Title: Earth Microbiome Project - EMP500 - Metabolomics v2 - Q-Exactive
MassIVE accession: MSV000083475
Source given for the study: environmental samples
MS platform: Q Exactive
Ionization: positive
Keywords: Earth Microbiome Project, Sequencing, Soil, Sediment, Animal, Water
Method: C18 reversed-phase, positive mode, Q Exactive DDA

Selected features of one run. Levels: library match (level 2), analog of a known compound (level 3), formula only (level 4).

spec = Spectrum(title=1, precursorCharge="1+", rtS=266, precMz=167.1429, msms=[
    (55.055,13.0,"C4H7+"),
    (56.965,2.9),
    (57.034,4.1,"C3H5O+"),
    (57.070,2.8,"C4H9+"),
    (67.055,22.0,"C5H7+"),
    (69.070,48.3,"C5H9+"),
    (71.049,9.3,"C4H7O+"),
    (79.054,11.0,"C6H7+"),
    (81.070,31.6,"C6H9+"),
    (83.049,5.5,"C5H7O+"),
    (83.086,61.1,"C6H11+"),
    (85.065,7.7,"C5H9O+"),
    (93.070,28.3,"C7H9+"),
    (95.085,9.0,"C7H11+"),
    (97.065,12.7,"C6H9O+"),
    (97.101,4.1,"C7H13+"),
    (99.080,3.6,"C6H11O+"),
    (107.049,2.3),
    (107.085,28.4,"C8H11+"),
    (109.101,5.2,"C8H13+"),
    (111.044,2.2),
    (111.080,19.1,"C7H11O+"),
    (121.101,15.4),
    (123.117,3.5,"C9H15+"),
    (125.096,3.4,"C8H13O+"),
    (149.097,2.9),
    (149.132,78.2,"C11H17+"),
    (167.143,100.0,"C11H19O+ (precursor)")
])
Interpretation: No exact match. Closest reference: 12-Hydroxy lauric acid, O=C(O)CCCCCCCCCCCO ([M+H-2H2O]+ 181.1587), shifted by -14.0157 (-CH2). Ion formula C11H19O+.

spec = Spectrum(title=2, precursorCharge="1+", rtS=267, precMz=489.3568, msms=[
    (55.055,22.6,"C4H7+"),
    (67.055,33.0,"C5H7+"),
    (69.070,27.7,"C5H9+"),
    (71.086,18.3,"C5H11+"),
    (79.055,17.9,"C6H7+"),
    (81.070,48.5,"C6H9+"),
    (83.086,21.0,"C6H11+"),
    (93.070,27.0,"C7H9+"),
    (95.049,19.9,"C6H7O+"),
    (95.086,37.5,"C7H11+"),
    (97.101,26.2,"C7H13+"),
    (105.070,17.1,"C8H9+"),
    (107.086,32.4,"C8H11+"),
    (109.101,24.1,"C8H13+"),
    (119.085,22.1,"C9H11+"),
    (121.101,25.5),
    (125.096,22.0,"C8H13O+"),
    (131.086,24.2,"C10H11+"),
    (133.101,21.2),
    (145.101,20.3,"C11H13+"),
    (147.117,17.9,"C11H15+"),
    (151.112,37.0,"C10H15O+"),
    (203.048,18.0),
    (303.232,15.7,"C20H31O2+"),
    (435.329,15.0),
    (453.336,34.3,"C30H45O3+"),
    (471.347,66.2,"C30H47O4+"),
    (489.360,100.0,"C30H49O5+ (precursor)")
])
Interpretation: Composition C30H49O5+; not identified further.

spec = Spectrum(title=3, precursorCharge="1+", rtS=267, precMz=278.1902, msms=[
    (67.054,10.8),
    (69.070,4.5),
    (79.054,9.0),
    (81.070,10.5),
    (82.073,5.6),
    (84.081,9.9,"C5H10N+"),
    (91.054,43.7,"C7H7+"),
    (93.070,14.4),
    (94.073,8.3),
    (95.085,6.8),
    (96.089,4.6),
    (105.070,33.8,"C8H9+"),
    (107.085,10.4),
    (108.089,8.2),
    (117.070,31.5,"C9H9+"),
    (121.101,6.5),
    (122.104,5.8),
    (135.117,7.1),
    (136.120,8.1),
    (148.120,5.1),
    (150.136,5.7),
    (155.085,9.3,"C12H11+"),
    (191.085,15.5,"C15H11+"),
    (205.101,7.9,"C16H13+"),
    (218.109,7.5,"C17H14+•"),
    (233.132,43.8,"C18H17+"),
    (260.209,6.2),
    (278.190,100.0,"C20H24N+ (precursor)")
])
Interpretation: Tentative: Amitriptyline (C20H23N, [M+H]+), CN(C)CCC=C1c2ccccc2CCc2ccccc21, or a close isomer.

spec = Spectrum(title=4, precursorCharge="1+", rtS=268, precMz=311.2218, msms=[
    (55.018,22.9,"C3H3O+"),
    (55.055,25.5,"C4H7+"),
    (67.055,48.5,"C5H7+"),
    (69.070,34.7,"C5H9+"),
    (71.086,33.0,"C5H11+"),
    (79.054,26.7,"C6H7+"),
    (81.034,21.8,"C5H5O+"),
    (81.070,52.1,"C6H9+"),
    (83.086,38.9,"C6H11+"),
    (91.054,20.6,"C7H7+"),
    (93.070,40.5,"C7H9+"),
    (95.049,28.9,"C6H7O+"),
    (95.085,58.9,"C7H11+"),
    (97.101,26.5,"C7H13+"),
    (99.080,29.1,"C6H11O+"),
    (107.085,37.9,"C8H11+"),
    (109.101,48.6,"C8H13+"),
    (111.080,66.7,"C7H11O+"),
    (119.085,22.9,"C9H11+"),
    (121.101,33.5),
    (125.096,40.0,"C8H13O+"),
    (133.101,29.3),
    (139.112,53.0,"C9H15O+"),
    (141.127,24.6,"C9H17O+"),
    (151.112,63.5,"C10H15O+"),
    (163.112,21.7,"C11H15O+"),
    (275.200,54.1,"C18H27O2+"),
    (293.210,100.0,"C18H29O3+")
])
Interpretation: Composition C18H31O4+; not identified further.

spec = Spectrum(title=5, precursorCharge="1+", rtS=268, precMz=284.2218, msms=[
    (67.055,5.6,"C5H7+"),
    (69.070,3.0),
    (71.049,4.4,"C4H7O+"),
    (91.054,1.6),
    (93.070,7.1,"C7H9+"),
    (95.085,51.9,"C7H11+"),
    (109.101,9.5,"C8H13+"),
    (112.112,5.0,"C7H14N+"),
    (113.096,4.1,"C7H13O+"),
    (119.086,4.7,"C9H11+"),
    (128.143,2.3),
    (130.123,100.0,"C7H16NO+"),
    (137.096,5.8,"C9H13O+"),
    (138.128,2.0),
    (140.107,5.7,"C8H14NO+"),
    (154.122,2.6),
    (156.138,7.3,"C9H18NO+"),
    (168.138,3.9),
    (182.117,20.4,"C10H16NO2+"),
    (196.206,1.7),
    (200.128,10.9,"C10H18NO3+"),
    (222.222,1.6),
    (224.201,58.3,"C14H26NO+"),
    (238.216,3.3),
    (240.232,3.7),
    (242.211,17.1,"C14H28NO2+"),
    (266.211,10.7,"C16H28NO2+"),
    (284.222,60.6,"C16H30NO3+ (precursor)")
])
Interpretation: Composition C16H30NO3+; not identified further.

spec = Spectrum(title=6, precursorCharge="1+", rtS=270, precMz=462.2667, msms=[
    (81.070,7.5,"C6H9+"),
    (95.085,8.9,"C7H11+"),
    (105.070,7.4,"C8H9+"),
    (107.085,8.6,"C8H11+"),
    (119.086,7.5,"C9H11+"),
    (121.101,7.8),
    (126.022,87.2,"C2H8NO3S+"),
    (131.085,6.7,"C10H11+"),
    (133.101,11.6),
    (136.062,6.7),
    (145.101,9.3,"C11H13+"),
    (147.117,9.0,"C11H15+"),
    (152.057,13.2),
    (159.117,16.1,"C12H15+"),
    (161.132,10.2,"C12H17+"),
    (175.148,7.9,"C13H19+"),
    (185.132,14.7,"C14H17+"),
    (187.148,6.7,"C14H19+"),
    (199.148,14.8,"C15H19+"),
    (201.164,8.5,"C15H21+"),
    (208.064,45.7,"C7H14NO4S+"),
    (213.164,18.2,"C16H21+"),
    (227.179,24.0,"C17H23+"),
    (241.195,27.1,"C18H25+"),
    (295.241,9.9,"C22H31+"),
    (319.242,29.2,"C24H31+"),
    (337.252,68.4,"C24H33O+"),
    (462.265,100.0,"C26H40NO4S+ (precursor)")
])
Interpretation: Ion formula probably C26H40NO4S+.

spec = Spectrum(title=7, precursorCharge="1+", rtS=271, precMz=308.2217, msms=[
    (67.055,4.0),
    (81.070,2.3),
    (91.054,1.8),
    (93.070,3.1),
    (95.085,1.8),
    (109.101,4.1,"C8H13+"),
    (119.085,1.9),
    (122.060,1.8),
    (140.107,3.5),
    (147.044,2.9),
    (148.047,2.1),
    (150.128,2.6),
    (152.107,4.2,"C9H14NO+"),
    (154.122,2.4),
    (166.123,25.6,"C10H16NO+"),
    (178.122,6.1,"C11H16NO+"),
    (180.102,13.3,"C10H14NO2+"),
    (180.137,1.8),
    (192.138,4.0,"C12H18NO+"),
    (206.154,2.5),
    (234.222,2.5),
    (244.206,3.1),
    (262.216,15.0,"C17H28NO+"),
    (265.049,4.2),
    (272.201,6.9,"C18H26NO+"),
    (290.211,100.0,"C18H28NO2+"),
    (293.044,4.2),
    (308.222,74.7,"C18H30NO3+ (precursor)")
])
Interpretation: C18H30NO3+; most likely C18H29NO3 as [M+H]+. No structure assigned.
Ranked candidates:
- O=C(O)CC1(CN2CC3(CCCCC3)CC2=O)CCCCC1 as [M+H]+: 0.24
- 8-[3-(7-carboxyheptyl)-1H-azirin-2-yl]octanoic acid, O=C(O)CCCCCCCC1=C(CCCCCCCC(=O)O)N1 as [M+H-H2O]+: 0.05
- CCCCCC(O)C=CC1CC(=O)N1CCCCCCC(=O)O as [M+H-H2O]+: 0.04
- other: 0.67

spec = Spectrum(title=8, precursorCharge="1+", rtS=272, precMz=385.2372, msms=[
    (81.070,14.8,"C6H9+"),
    (93.070,21.2,"C7H9+"),
    (95.085,25.0,"C7H11+"),
    (107.049,15.1,"C7H7O+"),
    (107.085,12.8,"C8H11+"),
    (109.101,15.4,"C8H13+"),
    (111.080,12.7,"C7H11O+"),
    (119.085,14.9,"C9H11+"),
    (121.101,13.0),
    (147.117,12.4,"C11H15+"),
    (149.096,12.5,"C10H13O+"),
    (159.117,20.7,"C12H15+"),
    (195.117,15.8,"C15H15+"),
    (197.132,34.4,"C15H17+"),
    (211.148,17.8,"C16H19+"),
    (241.122,15.9,"C16H17O2+"),
    (243.138,14.2,"C16H19O2+"),
    (257.154,14.9,"C17H21O2+"),
    (259.132,12.9,"C16H19O3+"),
    (275.201,13.0,"C18H27O2+"),
    (291.174,13.3,"C21H23O+"),
    (303.211,20.8,"C23H27+"),
    (321.221,54.1,"C23H29O+"),
    (331.205,13.3,"C24H27O+"),
    (339.232,44.9,"C23H31O2+"),
    (349.216,63.3,"C24H29O2+"),
    (367.226,100.0,"C24H31O3+"),
    (385.238,68.8,"C24H33O4+ (precursor)")
])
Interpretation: Composition C24H33O4+; not identified further. Class: Steroids and steroid derivatives.

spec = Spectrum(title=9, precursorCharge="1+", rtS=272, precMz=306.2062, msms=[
    (67.053,1.1),
    (81.068,1.0),
    (95.084,1.3),
    (134.060,1.0),
    (138.091,1.1),
    (147.044,2.7,"C9H7O2+"),
    (148.075,1.1),
    (152.106,1.2),
    (158.096,1.4),
    (162.091,2.0),
    (163.075,1.3),
    (164.107,2.0,"C10H14NO+"),
    (176.107,6.8,"C11H14NO+"),
    (178.087,1.4),
    (178.122,8.5,"C11H16NO+"),
    (190.123,3.2,"C12H16NO+"),
    (192.048,9.1),
    (192.102,9.0,"C11H14NO2+"),
    (192.137,1.1),
    (204.138,1.2),
    (205.122,1.7),
    (232.206,1.5),
    (242.189,1.0),
    (260.201,10.7,"C17H26NO+"),
    (270.185,4.4,"C18H24NO+"),
    (288.196,50.8,"C18H26NO2+"),
    (288.231,3.9),
    (306.207,100.0,"C18H28NO3+ (precursor)")
])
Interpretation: C18H28NO3+; most likely C18H27NO3 as [M+H]+. No structure assigned.

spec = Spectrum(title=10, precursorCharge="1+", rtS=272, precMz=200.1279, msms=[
    (55.055,2.9),
    (67.055,1.4),
    (69.070,2.2),
    (70.029,100.0,"C3H4NO+"),
    (79.054,1.8),
    (81.070,3.8),
    (82.065,1.4),
    (83.086,11.3,"C6H11+"),
    (91.054,1.6),
    (93.070,4.1,"C7H9+"),
    (95.085,2.9),
    (108.044,6.0,"C6H6NO+"),
    (111.080,14.8,"C7H11O+"),
    (119.086,2.3),
    (121.065,3.1),
    (121.101,1.7),
    (129.091,1.3),
    (136.112,5.5,"C9H14N+"),
    (139.075,17.8,"C8H11O2+"),
    (154.123,3.0),
    (156.102,1.4),
    (157.086,3.7),
    (164.107,22.4,"C10H14NO+"),
    (165.091,1.8),
    (175.096,6.9),
    (182.117,43.4,"C10H16NO2+"),
    (182.153,3.4),
    (200.128,3.7,"C10H18NO3+ (precursor)")
])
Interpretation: Composition C10H18NO3+; not identified further.

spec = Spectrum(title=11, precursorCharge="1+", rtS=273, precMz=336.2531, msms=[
    (62.061,1.2),
    (135.080,3.3),
    (145.028,1.9),
    (146.060,2.4),
    (177.055,7.1,"C10H9O3+"),
    (196.133,1.1),
    (214.144,1.1),
    (300.232,16.2,"C20H30NO+"),
    (318.242,98.8,"C20H32NO2+"),
    (336.253,100.0,"C20H34NO3+ (precursor)")
])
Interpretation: Composition C20H34NO3+; not identified further.

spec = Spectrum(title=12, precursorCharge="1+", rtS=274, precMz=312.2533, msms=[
    (55.055,12.0,"C4H7+"),
    (57.070,16.6,"C4H9+"),
    (67.055,27.1,"C5H7+"),
    (69.070,22.6,"C5H9+"),
    (71.086,18.1,"C5H11+"),
    (79.054,18.1,"C6H7+"),
    (81.070,31.8,"C6H9+"),
    (83.086,14.4,"C6H11+"),
    (93.070,27.5,"C7H9+"),
    (95.085,27.2,"C7H11+"),
    (97.101,15.1,"C7H13+"),
    (107.086,21.7,"C8H11+"),
    (109.101,23.4,"C8H13+"),
    (111.080,12.5,"C7H11O+"),
    (119.085,13.9,"C9H11+"),
    (121.101,24.4),
    (125.096,15.6,"C8H13O+"),
    (137.096,14.1,"C9H13O+"),
    (139.112,12.0,"C9H15O+"),
    (154.123,26.5,"C9H16NO+"),
    (170.117,24.0,"C9H16NO2+"),
    (172.133,34.2,"C9H18NO2+"),
    (276.203,33.0),
    (277.216,42.6,"C18H29O2+"),
    (294.212,23.8),
    (294.243,38.2,"C18H32NO2+"),
    (295.226,18.1,"C18H31O3+"),
    (312.253,100.0,"C18H34NO3+ (precursor)")
])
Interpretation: Composition C18H34NO3+; not identified further.

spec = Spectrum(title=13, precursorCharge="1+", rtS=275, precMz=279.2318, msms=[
    (55.055,6.9,"C4H7+"),
    (67.055,73.5,"C5H7+"),
    (69.070,12.7,"C5H9+"),
    (71.086,7.9,"C5H11+"),
    (79.054,9.0,"C6H7+"),
    (81.070,100.0,"C6H9+"),
    (83.086,9.9,"C6H11+"),
    (85.101,12.7,"C6H13+"),
    (91.054,6.6,"C7H7+"),
    (93.070,15.6,"C7H9+"),
    (95.085,85.9,"C7H11+"),
    (99.080,7.0,"C6H11O+"),
    (107.085,14.5,"C8H11+"),
    (109.101,36.2,"C8H13+"),
    (113.096,13.2,"C7H13O+"),
    (121.101,15.1),
    (123.117,24.3,"C9H15+"),
    (131.085,7.1,"C10H11+"),
    (133.101,10.2),
    (135.117,13.7),
    (137.132,20.9,"C10H17+"),
    (147.117,11.5,"C11H15+"),
    (149.132,13.2,"C11H17+"),
    (159.117,6.6),
    (173.132,11.8),
    (243.211,6.5,"C18H27+"),
    (261.221,13.5,"C18H29O+"),
    (279.232,70.0,"C18H31O2+ (precursor)")
])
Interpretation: Composition C18H31O2+; not identified further. Class: Fatty Acyls.

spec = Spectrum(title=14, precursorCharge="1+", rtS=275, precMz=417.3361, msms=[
    (67.055,24.0,"C5H7+"),
    (81.070,37.7,"C6H9+"),
    (93.070,22.3,"C7H9+"),
    (95.085,35.6,"C7H11+"),
    (105.070,22.1,"C8H9+"),
    (107.085,49.4,"C8H11+"),
    (109.101,48.6,"C8H13+"),
    (119.085,29.3,"C9H11+"),
    (121.101,24.7),
    (123.117,15.9,"C9H15+"),
    (133.101,35.5),
    (135.117,23.8),
    (145.101,61.9,"C11H13+"),
    (147.117,39.6,"C11H15+"),
    (149.132,14.9,"C11H17+"),
    (159.117,61.3,"C12H15+"),
    (161.132,32.2,"C12H17+"),
    (171.117,17.8,"C13H15+"),
    (173.132,29.2,"C13H17+"),
    (185.132,15.6,"C14H17+"),
    (199.148,26.7,"C15H19+"),
    (213.164,27.2,"C16H21+"),
    (227.179,20.2,"C17H23+"),
    (253.195,20.7),
    (255.210,17.9,"C19H27+"),
    (305.247,19.3,"C20H33O2+"),
    (399.326,100.0,"C27H43O2+"),
    (417.337,47.0,"C27H45O3+ (precursor)")
])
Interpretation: Composition C27H45O3+; not identified further. Class: Steroids and steroid derivatives.

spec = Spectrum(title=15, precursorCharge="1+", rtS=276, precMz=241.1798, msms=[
    (55.055,32.0,"C4H7+"),
    (67.055,39.8,"C5H7+"),
    (69.070,49.8,"C5H9+"),
    (79.054,23.4,"C6H7+"),
    (81.070,53.6,"C6H9+"),
    (87.044,41.3,"C4H7O2+"),
    (93.070,67.3,"C7H9+"),
    (95.085,64.6,"C7H11+"),
    (97.065,15.9,"C6H9O+"),
    (97.101,18.4,"C7H13+"),
    (107.085,56.3,"C8H11+"),
    (109.101,41.5,"C8H13+"),
    (113.060,40.4,"C6H9O2+"),
    (115.039,22.6,"C5H7O3+"),
    (119.085,18.4,"C9H11+"),
    (121.101,100.0),
    (131.085,25.1,"C10H11+"),
    (133.101,16.7),
    (135.117,40.0),
    (145.101,19.5,"C11H13+"),
    (149.096,19.8),
    (163.148,29.8,"C12H19+"),
    (171.117,16.2,"C13H15+"),
    (177.164,80.5,"C13H21+"),
    (185.132,18.8),
    (187.148,47.0,"C14H19+"),
    (205.159,51.2,"C14H21O+"),
    (223.169,47.5,"C14H23O2+")
])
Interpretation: Composition C14H25O3+; not identified further.

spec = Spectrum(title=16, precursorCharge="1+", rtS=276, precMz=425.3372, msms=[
    (81.070,2.9,"C6H9+"),
    (83.060,1.6,"C4H7N2+"),
    (84.044,3.2,"C4H6NO+"),
    (84.081,1.5),
    (95.085,2.6,"C7H11+"),
    (102.055,1.5,"C4H8NO2+"),
    (107.086,1.4),
    (109.101,1.7,"C8H13+"),
    (121.101,1.7),
    (129.066,4.9,"C5H9N2O2+"),
    (130.050,4.8,"C5H8NO3+"),
    (145.028,2.0,"C9H5O2+"),
    (147.044,2.5,"C9H7O2+"),
    (147.076,3.9,"C5H11N2O3+"),
    (165.139,17.9,"C10H17N2+"),
    (177.054,4.4,"C10H9O3+"),
    (221.201,3.5,"C14H25N2+"),
    (235.217,8.5,"C15H27N2+"),
    (251.212,1.7,"C15H27N2O+"),
    (279.232,2.5,"C18H31O2+"),
    (289.227,2.1),
    (293.222,4.2,"C17H29N2O2+"),
    (307.238,8.9,"C18H31N2O2+"),
    (389.316,17.4,"C24H41N2O2+"),
    (390.264,2.3),
    (407.328,37.1,"C24H43N2O3+"),
    (408.274,6.0),
    (425.338,100.0,"C24H45N2O4+ (precursor)")
])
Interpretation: Composition C24H45N2O4+; not identified further.

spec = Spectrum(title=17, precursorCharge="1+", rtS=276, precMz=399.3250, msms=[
    (67.055,15.9,"C5H7+"),
    (81.070,29.6,"C6H9+"),
    (86.060,23.7),
    (93.070,16.0,"C7H9+"),
    (95.085,29.9,"C7H11+"),
    (105.070,19.7,"C8H9+"),
    (107.086,22.4,"C8H11+"),
    (109.101,34.8,"C8H13+"),
    (119.086,17.2,"C9H11+"),
    (121.101,17.5),
    (123.117,12.9,"C9H15+"),
    (133.101,19.3),
    (135.117,14.6),
    (145.101,40.5,"C11H13+"),
    (147.117,16.7,"C11H15+"),
    (157.101,11.8,"C12H13+"),
    (159.117,45.4,"C12H15+"),
    (161.132,17.0,"C12H17+"),
    (171.117,11.6,"C13H15+"),
    (173.133,16.4,"C13H17+"),
    (199.148,12.6,"C15H19+"),
    (213.164,20.9,"C16H21+"),
    (227.178,13.8,"C17H23+"),
    (227.211,14.5),
    (253.195,15.0,"C19H25+"),
    (255.211,11.4,"C19H27+"),
    (257.186,17.3),
    (399.325,100.0,"C27H43O2+ (precursor)")
])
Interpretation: Composition C27H43O2+; not identified further. Class: Steroids and steroid derivatives. May be an in-source fragment of 14.

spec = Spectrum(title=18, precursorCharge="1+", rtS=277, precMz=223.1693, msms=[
    (67.055,58.8,"C5H7+"),
    (69.070,25.2,"C5H9+"),
    (79.054,35.5,"C6H7+"),
    (81.034,15.1,"C5H5O+"),
    (81.070,77.7,"C6H9+"),
    (83.086,16.3,"C6H11+"),
    (93.070,80.8,"C7H9+"),
    (95.049,100.0,"C6H7O+"),
    (95.085,85.4,"C7H11+"),
    (97.065,14.9,"C6H9O+"),
    (107.085,61.7,"C8H11+"),
    (109.101,48.3,"C8H13+"),
    (113.096,15.3,"C7H13O+"),
    (119.086,18.1,"C9H11+"),
    (121.065,15.5,"C8H9O+"),
    (121.101,63.0),
    (131.085,26.5),
    (135.080,34.3,"C9H11O+"),
    (135.117,23.1),
    (145.101,27.7,"C11H13+"),
    (149.096,27.9,"C10H13O+"),
    (159.117,20.5,"C12H15+"),
    (163.112,33.7,"C11H15O+"),
    (163.148,67.3,"C12H19+"),
    (177.164,21.1,"C13H21+"),
    (187.148,36.8,"C14H19+"),
    (205.159,45.2,"C14H21O+"),
    (223.170,56.3,"C14H23O2+ (precursor)")
])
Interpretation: Composition C14H23O2+; not identified further.

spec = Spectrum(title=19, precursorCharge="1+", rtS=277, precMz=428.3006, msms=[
    (60.081,16.2,"C3H10N+"),
    (67.055,15.3,"C5H7+"),
    (69.070,7.7,"C5H9+"),
    (71.049,5.0,"C4H7O+"),
    (79.054,5.0,"C6H7+"),
    (81.070,13.4,"C6H9+"),
    (83.086,4.5,"C6H11+"),
    (85.028,29.2,"C4H5O2+"),
    (85.065,5.8,"C5H9O+"),
    (91.054,8.7,"C7H7+"),
    (93.070,7.5,"C7H9+"),
    (95.085,16.5,"C7H11+"),
    (97.101,5.0,"C7H13+"),
    (105.070,5.1,"C8H9+"),
    (107.085,8.5,"C8H11+"),
    (109.101,11.1,"C8H13+"),
    (119.085,12.6,"C9H11+"),
    (121.101,7.1),
    (123.117,6.7,"C9H15+"),
    (133.101,17.4),
    (135.117,4.4),
    (144.102,6.8,"C7H14NO2+"),
    (147.117,6.9,"C11H15+"),
    (189.164,24.6,"C14H21+"),
    (207.174,5.5,"C14H23O+"),
    (227.091,4.9,"C11H15O5+"),
    (351.217,4.6,"C20H31O5+"),
    (428.300,100.0,"C23H42NO6+ (precursor)")
])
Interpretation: Level 3: CAR 16:2;O2 | C23H41NO6 | [M+H]+.

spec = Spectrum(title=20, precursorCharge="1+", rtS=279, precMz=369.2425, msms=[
    (93.070,7.9,"C7H9+"),
    (95.085,9.5,"C7H11+"),
    (107.085,12.1,"C8H11+"),
    (109.101,7.5,"C8H13+"),
    (119.086,7.6,"C9H11+"),
    (121.101,10.2),
    (145.101,8.7,"C11H13+"),
    (157.101,68.1,"C12H13+"),
    (159.117,8.0,"C12H15+"),
    (171.117,5.5,"C13H15+"),
    (175.112,5.8,"C12H15O+"),
    (197.132,10.1,"C15H17+"),
    (199.148,6.3,"C15H19+"),
    (209.115,13.1),
    (209.133,9.6,"C16H17+"),
    (223.148,8.7,"C17H19+"),
    (225.127,5.8,"C16H17O+"),
    (227.143,7.3,"C16H19O+"),
    (243.138,42.3,"C16H19O2+"),
    (269.153,5.9,"C18H21O2+"),
    (281.136,6.8),
    (281.189,10.1,"C20H25O+"),
    (293.188,6.1),
    (305.227,9.1,"C23H29+"),
    (323.237,15.1,"C23H31O+"),
    (333.221,22.4,"C24H29O+"),
    (351.232,89.8,"C24H31O2+"),
    (369.243,100.0,"C24H33O3+ (precursor)")
])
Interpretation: Composition C24H33O3+; not identified further. Class: Steroids and steroid derivatives.

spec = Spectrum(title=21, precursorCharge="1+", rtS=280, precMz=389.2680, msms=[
    (81.070,19.6,"C6H9+"),
    (93.070,15.9,"C7H9+"),
    (95.086,21.6,"C7H11+"),
    (105.070,11.3,"C8H9+"),
    (107.086,15.4,"C8H11+"),
    (109.101,14.3,"C8H13+"),
    (119.085,12.1,"C9H11+"),
    (121.101,11.0),
    (133.101,14.1),
    (145.101,20.4,"C11H13+"),
    (147.117,15.5,"C11H15+"),
    (157.101,13.7,"C12H13+"),
    (159.117,22.9,"C12H15+"),
    (185.133,10.8,"C14H17+"),
    (197.133,17.3,"C15H17+"),
    (199.148,13.8,"C15H19+"),
    (209.132,11.1,"C16H17+"),
    (211.148,11.7,"C16H19+"),
    (213.164,14.3,"C16H21+"),
    (225.164,11.3,"C17H21+"),
    (227.144,11.3,"C16H19O+"),
    (243.138,27.7,"C16H19O2+"),
    (271.169,11.3,"C18H23O2+"),
    (307.241,28.5,"C23H31+"),
    (317.227,16.2,"C24H29+"),
    (335.237,43.8,"C24H31O+"),
    (353.247,100.0,"C24H33O2+"),
    (371.259,60.3,"C24H35O3+")
])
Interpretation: Composition C24H37O4+; not identified further. Class: Steroids and steroid derivatives.

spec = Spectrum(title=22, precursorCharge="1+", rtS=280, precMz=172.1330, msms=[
    (55.055,5.7,"C4H7+"),
    (56.050,40.4,"C3H6N+"),
    (67.055,21.2,"C5H7+"),
    (69.070,17.9,"C5H9+"),
    (70.065,2.9),
    (72.045,3.1),
    (72.081,2.1),
    (81.070,7.0,"C6H9+"),
    (83.086,3.5),
    (84.089,2.2),
    (91.054,7.8,"C7H7+"),
    (93.070,7.9,"C7H9+"),
    (95.086,12.6,"C7H11+"),
    (98.105,3.7),
    (98.984,2.6),
    (108.081,2.4),
    (109.065,2.0),
    (109.101,45.0,"C8H13+"),
    (110.096,1.9),
    (111.080,5.3,"C7H11O+"),
    (111.117,5.3,"C8H15+"),
    (119.086,10.4,"C9H11+"),
    (126.128,3.0),
    (136.112,6.6,"C9H14N+"),
    (137.096,12.6,"C9H13O+"),
    (154.087,2.3),
    (154.123,100.0,"C9H16NO+"),
    (172.133,27.9,"C9H18NO2+ (precursor)")
])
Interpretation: Composition C9H18NO2+; not identified further.
